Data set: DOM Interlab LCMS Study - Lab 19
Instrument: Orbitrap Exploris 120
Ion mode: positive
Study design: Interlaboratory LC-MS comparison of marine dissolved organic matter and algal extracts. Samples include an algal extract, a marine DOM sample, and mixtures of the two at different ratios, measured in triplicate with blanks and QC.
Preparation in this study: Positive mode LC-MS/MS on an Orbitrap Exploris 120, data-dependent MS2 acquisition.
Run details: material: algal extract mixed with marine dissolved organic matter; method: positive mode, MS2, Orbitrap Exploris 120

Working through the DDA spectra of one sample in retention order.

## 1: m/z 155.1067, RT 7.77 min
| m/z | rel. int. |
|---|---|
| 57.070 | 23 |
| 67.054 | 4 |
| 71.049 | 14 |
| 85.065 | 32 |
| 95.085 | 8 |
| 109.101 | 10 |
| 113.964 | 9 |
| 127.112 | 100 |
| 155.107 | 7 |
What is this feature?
Ion formula C9H15O2+; adduct and structure open.
Fragment ions: 57.070: C4H9+ (C5H6O2 lost) | 67.054: C5H7+ (C4H8O2 lost) | 71.049: C4H7O+ (C5H8O lost) | 85.065: C5H9O+ (C4H6O lost) | 95.085: C7H11+ (C2H4O2 lost) | 109.101: C8H13+ (CH2O2 lost) | 127.112: C8H15O+ (CO lost) | 155.107: precursor

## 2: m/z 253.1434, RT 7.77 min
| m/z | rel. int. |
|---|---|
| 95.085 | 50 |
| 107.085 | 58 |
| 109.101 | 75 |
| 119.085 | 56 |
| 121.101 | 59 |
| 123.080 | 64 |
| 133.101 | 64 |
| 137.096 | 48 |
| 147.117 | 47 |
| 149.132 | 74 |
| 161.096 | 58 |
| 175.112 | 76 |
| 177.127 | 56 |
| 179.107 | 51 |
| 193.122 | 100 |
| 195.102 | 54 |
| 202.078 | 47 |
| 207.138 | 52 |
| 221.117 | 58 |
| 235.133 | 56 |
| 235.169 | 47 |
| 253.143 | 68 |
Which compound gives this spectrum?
Ion formula C14H21O4+; adduct and structure open.
Fragment ions: 95.085: C7H11+ | 107.085: C8H11+ | 109.101: C8H13+ | 119.085: C9H11+ | 133.101: C10H13+ | 137.096: C9H13O+ | 147.117: C11H15+ | 149.132: C11H17+ | 161.096: C11H13O+ (C3H8O3 lost) | 175.112: C12H15O+ (C2H6O3 lost) | 177.127: C12H17O+ (C2H4O3 lost) | 179.107: C11H15O2+ (C3H6O2 lost) | 193.122: C12H17O2+ (C2H4O2 lost) | 195.102: C11H15O3+ (C3H6O lost) | 207.138: C13H19O2+ (CH2O2 lost) | 221.117: C13H17O3+ (CH4O lost) | 235.133: C14H19O3+ (H2O lost) | 253.143: precursor

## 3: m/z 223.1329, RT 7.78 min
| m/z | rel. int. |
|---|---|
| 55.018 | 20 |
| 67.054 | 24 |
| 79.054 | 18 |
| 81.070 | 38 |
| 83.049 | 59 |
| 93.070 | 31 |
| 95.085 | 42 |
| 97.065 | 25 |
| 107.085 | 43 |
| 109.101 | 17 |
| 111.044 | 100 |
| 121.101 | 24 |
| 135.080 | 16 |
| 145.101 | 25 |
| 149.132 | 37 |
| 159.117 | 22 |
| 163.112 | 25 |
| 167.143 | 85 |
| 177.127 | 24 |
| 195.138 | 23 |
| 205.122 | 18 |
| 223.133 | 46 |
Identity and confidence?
Ion formula C13H19O3+; adduct and structure open.
Fragment ions: 55.018: C3H3O+ | 67.054: C5H7+ | 79.054: C6H7+ | 81.070: C6H9+ | 83.049: C5H7O+ | 93.070: C7H9+ | 95.085: C7H11+ | 97.065: C6H9O+ | 107.085: C8H11+ | 109.101: C8H13+ | 111.044: C6H7O2+ | 135.080: C9H11O+ (C4H8O2 lost) | 145.101: C11H13+ (C2H6O3 lost) | 149.132: C11H17+ (C2H2O3 lost) | 159.117: C12H15+ (CH2O2 + H2O lost) | 163.112: C11H15O+ (C2H4O2 lost) | 167.143: C11H19O+ (C2O2 lost) | 177.127: C12H17O+ (CH2O2 lost) | 195.138: C12H19O2+ (CO lost) | 205.122: C13H17O2+ (H2O lost) | 223.133: precursor

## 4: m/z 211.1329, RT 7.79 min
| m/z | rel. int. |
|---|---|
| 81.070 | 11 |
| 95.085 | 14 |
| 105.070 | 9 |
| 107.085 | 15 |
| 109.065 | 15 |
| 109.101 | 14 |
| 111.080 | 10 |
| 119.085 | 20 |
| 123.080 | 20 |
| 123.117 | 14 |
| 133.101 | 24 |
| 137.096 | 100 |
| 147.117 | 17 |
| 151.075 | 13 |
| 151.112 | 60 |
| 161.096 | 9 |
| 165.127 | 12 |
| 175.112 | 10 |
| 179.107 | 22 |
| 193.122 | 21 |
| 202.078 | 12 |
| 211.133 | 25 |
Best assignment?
Ion formula C12H19O3+; adduct and structure open.
Fragment ions: 81.070: C6H9+ | 95.085: C7H11+ | 105.070: C8H9+ | 107.085: C8H11+ | 109.065: C7H9O+ | 109.101: C8H13+ | 111.080: C7H11O+ | 119.085: C9H11+ (C3H8O3 lost) | 123.117: C9H15+ (C3H4O3 lost) | 133.101: C10H13+ (C2H6O3 lost) | 137.096: C9H13O+ (C3H6O2 lost) | 147.117: C11H15+ (CH2O2 + H2O lost) | 151.075: C9H11O2+ (C3H8O lost) | 151.112: C10H15O+ (C2H4O2 lost) | 161.096: C11H13O+ (CH6O2 lost) | 165.127: C11H17O+ (CH2O2 lost) | 175.112: C12H15O+ (2 H2O lost) | 179.107: C11H15O2+ (CH4O lost) | 193.122: C12H17O2+ (H2O lost) | 211.133: precursor

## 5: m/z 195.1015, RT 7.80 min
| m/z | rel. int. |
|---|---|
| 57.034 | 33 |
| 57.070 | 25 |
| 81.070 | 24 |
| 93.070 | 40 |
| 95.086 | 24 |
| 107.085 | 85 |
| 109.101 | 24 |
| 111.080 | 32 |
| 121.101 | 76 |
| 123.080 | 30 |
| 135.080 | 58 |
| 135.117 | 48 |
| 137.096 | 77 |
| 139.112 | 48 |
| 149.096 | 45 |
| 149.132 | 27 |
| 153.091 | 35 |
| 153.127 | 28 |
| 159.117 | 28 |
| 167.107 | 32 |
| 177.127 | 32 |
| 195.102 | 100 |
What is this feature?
Ion formula C11H15O3+; adduct and structure open.
Fragment ions: 57.034: C3H5O+ | 57.070: C4H9+ | 81.070: C6H9+ | 93.070: C7H9+ | 95.086: C7H11+ | 107.085: C8H11+ (C3H4O3 lost) | 109.101: C8H13+ (C3H2O3 lost) | 111.080: C7H11O+ (C4H4O2 lost) | 135.080: C9H11O+ (C2H4O2 lost) | 137.096: C9H13O+ (C2H2O2 lost) | 139.112: C9H15O+ (C2O2 lost) | 149.096: C10H13O+ (CH2O2 lost) | 153.091: C9H13O2+ (C2H2O lost) | 167.107: C10H15O2+ (CO lost) | 195.102: precursor

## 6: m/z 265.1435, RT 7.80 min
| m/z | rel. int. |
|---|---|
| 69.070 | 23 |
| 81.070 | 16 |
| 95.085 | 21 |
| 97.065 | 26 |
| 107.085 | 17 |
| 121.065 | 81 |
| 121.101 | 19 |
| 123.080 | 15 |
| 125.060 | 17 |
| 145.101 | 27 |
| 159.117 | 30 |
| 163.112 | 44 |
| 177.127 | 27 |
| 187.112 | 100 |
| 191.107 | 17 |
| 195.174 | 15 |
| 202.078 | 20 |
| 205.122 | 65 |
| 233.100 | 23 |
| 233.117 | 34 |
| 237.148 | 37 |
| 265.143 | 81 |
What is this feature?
Ion formula C15H21O4+; adduct and structure open.
Fragment ions: 69.070: C5H9+ | 81.070: C6H9+ | 95.085: C7H11+ | 97.065: C6H9O+ | 107.085: C8H11+ | 121.065: C8H9O+ | 125.060: C7H9O2+ | 145.101: C11H13+ | 159.117: C12H15+ | 163.112: C11H15O+ | 177.127: C12H17O+ (C3H4O3 lost) | 187.112: C13H15O+ (C2H6O3 lost) | 191.107: C12H15O2+ (C3H6O2 lost) | 205.122: C13H17O2+ (C2H4O2 lost) | 233.117: C14H17O3+ (CH4O lost) | 237.148: C14H21O3+ (CO lost) | 265.143: precursor

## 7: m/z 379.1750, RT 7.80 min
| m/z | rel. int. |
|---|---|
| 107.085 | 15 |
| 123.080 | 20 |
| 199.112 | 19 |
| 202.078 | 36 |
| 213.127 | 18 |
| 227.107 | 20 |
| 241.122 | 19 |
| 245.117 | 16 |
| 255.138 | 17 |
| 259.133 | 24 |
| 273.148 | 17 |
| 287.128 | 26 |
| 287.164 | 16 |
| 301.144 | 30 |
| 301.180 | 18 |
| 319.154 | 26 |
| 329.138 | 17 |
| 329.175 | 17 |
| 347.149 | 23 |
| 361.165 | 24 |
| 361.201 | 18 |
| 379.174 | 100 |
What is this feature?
C20H27O7+; most likely C20H26O7 as [M+H]+. No structure assigned.
Fragment ions: 107.085: C8H11+ | 199.112: C14H15O+ | 213.127: C15H17O+ | 227.107: C15H15O2+ | 241.122: C16H17O2+ | 245.117: C15H17O3+ | 255.138: C17H19O2+ | 259.133: C16H19O3+ | 273.148: C17H21O3+ | 287.128: C17H19O4+ (C3H8O3 lost) | 287.164: C18H23O3+ (C2H4O4 lost) | 301.144: C18H21O4+ (C2H6O3 lost) | 301.180: C19H25O3+ (CH2O4 lost) | 319.154: C18H23O5+ (C2H4O2 lost) | 329.138: C19H21O5+ (CH6O2 lost) | 347.149: C19H23O6+ (CH4O lost) | 361.165: C20H25O6+ (H2O lost) | 379.174: precursor

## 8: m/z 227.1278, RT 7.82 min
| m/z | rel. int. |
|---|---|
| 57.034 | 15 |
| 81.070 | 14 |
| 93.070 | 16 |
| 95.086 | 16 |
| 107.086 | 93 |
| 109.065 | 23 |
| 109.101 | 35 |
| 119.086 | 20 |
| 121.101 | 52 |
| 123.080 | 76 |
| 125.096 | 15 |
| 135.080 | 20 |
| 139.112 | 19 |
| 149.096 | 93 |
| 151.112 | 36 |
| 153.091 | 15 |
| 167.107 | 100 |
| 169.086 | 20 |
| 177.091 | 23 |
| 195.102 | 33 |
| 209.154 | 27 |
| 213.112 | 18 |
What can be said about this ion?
C12H19O4+; most likely C12H18O4 as [M+H]+. No structure assigned.
Fragment ions: 57.034: C3H5O+ | 81.070: C6H9+ | 93.070: C7H9+ | 95.086: C7H11+ | 107.086: C8H11+ | 109.065: C7H9O+ | 109.101: C8H13+ | 119.086: C9H11+ | 125.096: C8H13O+ | 135.080: C9H11O+ (C3H8O3 lost) | 139.112: C9H15O+ (C3H4O3 lost) | 149.096: C10H13O+ (C2H6O3 lost) | 151.112: C10H15O+ (C2H4O3 lost) | 153.091: C9H13O2+ (C3H6O2 lost) | 167.107: C10H15O2+ (C2H4O2 lost) | 169.086: C9H13O3+ (C3H6O lost) | 177.091: C11H13O2+ (CH6O2 lost) | 195.102: C11H15O3+ (CH4O lost) | 213.112: C11H17O4+ (CH2 lost)
